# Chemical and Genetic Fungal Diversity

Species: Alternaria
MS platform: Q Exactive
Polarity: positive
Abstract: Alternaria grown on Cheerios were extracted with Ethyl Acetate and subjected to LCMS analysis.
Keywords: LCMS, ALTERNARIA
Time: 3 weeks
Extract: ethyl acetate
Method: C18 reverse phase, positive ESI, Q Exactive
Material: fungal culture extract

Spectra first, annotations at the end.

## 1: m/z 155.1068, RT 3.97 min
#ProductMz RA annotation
55.0546 0.407 C4H7+
67.0544 0.431 C5H7+ loss of C4H8O2
69.0700 0.225 C5H9+ loss of C4H6O2
81.0700 0.296 C6H9+ loss of C3H6O2
83.0856 0.730 C6H11+ loss of C3H4O2
95.0492 0.232 C6H7O+ loss of C3H8O
95.0856 0.524 C7H11+ loss of C2H4O2
109.1012 1.000 C8H13+ loss of CH2O2
137.0598 0.266
155.1064 0.458 C9H15O2+ (precursor)
## 2: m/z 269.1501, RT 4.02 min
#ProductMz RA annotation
84.0808 0.068 C5H10N+
96.0808 0.259 C6H10N+
123.0441 0.228 C7H7O2+
165.0910 0.221 C10H13O2+
167.1543 0.066 C10H19N2+
195.1493 0.621 C11H19N2O+ loss of C2H2O3
223.1442 0.448 C12H19N2O2+ loss of CH2O2
241.1546 1.000 C12H21N2O3+ loss of CO
242.1580 0.073
269.1503 0.348 C13H21N2O4+ (precursor)
## 3: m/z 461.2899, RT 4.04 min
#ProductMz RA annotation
223.1479 0.200 C17H19+
253.1586 0.155 C18H21O+
255.1742 0.160 C18H23O+
265.1587 0.237
273.1849 0.301 C18H25O2+
283.1692 1.000 C19H23O2+
301.1795 0.916 C19H25O3+
385.2370 0.223 C24H33O4+ loss of C3H8O2
443.2789 0.533 C27H39O5+ loss of H2O
461.2904 0.199 C27H41O6+ (precursor)
## 4: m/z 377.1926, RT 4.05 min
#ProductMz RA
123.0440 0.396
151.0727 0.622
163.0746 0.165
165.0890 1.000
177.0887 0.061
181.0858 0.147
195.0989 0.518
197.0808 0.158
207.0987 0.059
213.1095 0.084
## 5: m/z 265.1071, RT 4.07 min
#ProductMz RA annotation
123.0441 0.289 C7H7O2+
139.0390 0.193 C7H7O3+
163.0753 0.246 C10H11O2+
165.0910 0.124 C10H13O2+
203.1066 1.000 C13H15O2+ loss of CH2O3
204.1101 0.076
223.0965 0.572 C12H15O4+ loss of C2H2O
224.0999 0.139
225.1123 0.196
265.1067 0.103 C14H17O5+ (precursor)
## 6: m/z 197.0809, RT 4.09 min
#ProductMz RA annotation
81.0699 0.216 C6H9+
109.0648 0.246 C7H9O+ loss of C3H4O3
125.0233 0.060
133.0648 0.071 C9H9O+ loss of CH2O2 + H2O
137.0597 0.657 C8H9O2+ loss of C2H4O2
142.0499 0.055
151.0754 0.076 C9H11O2+ loss of CH2O2
153.0910 0.119
181.0859 0.064
197.0809 1.000 C10H13O4+ (precursor)
## 7: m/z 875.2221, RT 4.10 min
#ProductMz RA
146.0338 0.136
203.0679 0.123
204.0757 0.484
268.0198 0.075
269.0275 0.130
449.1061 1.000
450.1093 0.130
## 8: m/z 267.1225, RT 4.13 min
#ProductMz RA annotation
123.0441 1.000 C7H7O2+
124.0475 0.125
137.0961 0.070 C9H13O+
139.0391 0.178 C7H7O3+
165.0911 0.563 C10H13O2+
166.0944 0.111
221.1173 0.265 C13H17O3+ loss of CH2O2
225.1122 0.405 C12H17O4+ loss of C2H2O
226.1156 0.110
267.1230 0.144 C14H19O5+ (precursor)
## 9: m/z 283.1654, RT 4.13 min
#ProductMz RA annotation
84.0808 0.062 C5H10N+
98.0965 0.041 C6H12N+
110.0965 0.320 C7H12N+
181.1700 0.043 C11H21N2+
209.1649 0.404 C12H21N2O+ loss of C2H2O3
237.1598 0.257 C13H21N2O2+ loss of CH2O2
255.1704 1.000 C13H23N2O3+ loss of CO
256.1738 0.082
283.1654 0.879 C14H23N2O4+ (precursor)
## 10: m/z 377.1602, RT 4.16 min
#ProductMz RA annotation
57.0338 0.124 C3H5O+
123.0441 0.354 C7H7O2+
125.0598 0.648 C7H9O2+
137.0599 0.241 C8H9O2+
139.0755 0.315 C8H11O2+
163.0752 0.505 C10H11O2+
165.0906 0.195 C10H13O2+
179.0704 0.206 C10H11O3+
181.0860 0.838 C10H13O3+
197.0810 1.000 C10H13O4+
## 11: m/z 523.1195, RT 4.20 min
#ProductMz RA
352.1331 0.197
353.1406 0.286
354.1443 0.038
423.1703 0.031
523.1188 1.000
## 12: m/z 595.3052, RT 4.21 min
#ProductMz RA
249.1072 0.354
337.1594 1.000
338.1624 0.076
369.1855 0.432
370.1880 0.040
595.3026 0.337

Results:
1 (155.1068): Ion C9H15O2+, likely [M+H]+ of C9H14O2; structure open.
Ranked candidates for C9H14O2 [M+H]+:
  5-pent-1-enyloxolan-2-one, CCCC=CC1CCC(=O)O1, p=0.15
  none of these, p=0.85
2 (269.1501): Ion C13H21N2O4+, likely [M+H]+ of C13H20N2O4; structure open.
Ranked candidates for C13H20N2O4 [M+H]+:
  Gramipiperazine B, CCC(C)C1NC(=O)C2CCCC(C(=O)O)N2C1=O, p=0.25
  CC(C)CC1NC(=O)C2CCCC(C(=O)O)N2C1=O (in silico), p=0.03
  none of these, p=0.72
3 (461.2899): Composition C27H41O6+; not identified further.
4 (377.1926): Unknown.
5 (265.1071): Composition C14H17O5+; not identified further.
6 (197.0809): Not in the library, but it fragments like Terrein (CCCC1CC(=O)C(=O)C1=O) offset by +42.0106 = +C2H2O. That gives C10H12O4 ([M+H]+). The scaffold is a hypothesis. May be an in-source fragment of 4.
7 (875.2221): Unknown.
8 (267.1225): Composition C14H19O5+; not identified further.
9 (283.1654): Ion C14H23N2O4+, likely [M+H]+ of C14H22N2O4; structure open. Class: Carboxylic acids and derivatives.
10 (377.1602): Composition C20H25O7+; not identified further.
11 (523.1195): Unknown.
12 (595.3052): Unassigned.
